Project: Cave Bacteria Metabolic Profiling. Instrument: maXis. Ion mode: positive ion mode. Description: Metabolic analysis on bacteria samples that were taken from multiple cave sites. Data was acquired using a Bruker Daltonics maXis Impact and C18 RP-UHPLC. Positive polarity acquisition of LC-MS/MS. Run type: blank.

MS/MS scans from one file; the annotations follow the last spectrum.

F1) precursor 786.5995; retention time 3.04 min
124.997	4
146.980	4
184.073	100	C5H15NO4P+
185.077	12
446.710	7
786.597	12	precursor
F2) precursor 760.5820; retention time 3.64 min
137.127	10
182.895	9
184.073	100	C5H15NO4P+
185.079	10
268.123	10
297.813	9
300.819	10
320.866	10
357.141	9
442.938	9
452.837	9
565.106	12
582.826	10
760.586	16	precursor
F3) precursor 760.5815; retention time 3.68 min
45.982	9
151.065	10
166.059	11
184.072	100	C5H15NO4P+
194.934	9	C3O8P+
253.882	10
280.895	9
375.181	9
451.197	10
568.713	9
599.491	10
615.728	10
719.023	10
760.579	23	precursor

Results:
F1 (786.5995): Composition C44H85NO8P+; not identified further.
F2 (760.5820): phosphatidylcholine; PC 34:1; C42H82NO8P; [M+H]+.
F3 (760.5815): [M+H]+ of PC 34:1, C42H82NO8P (rule-based lipid annotation). Only the total of carbons and double bonds is known.
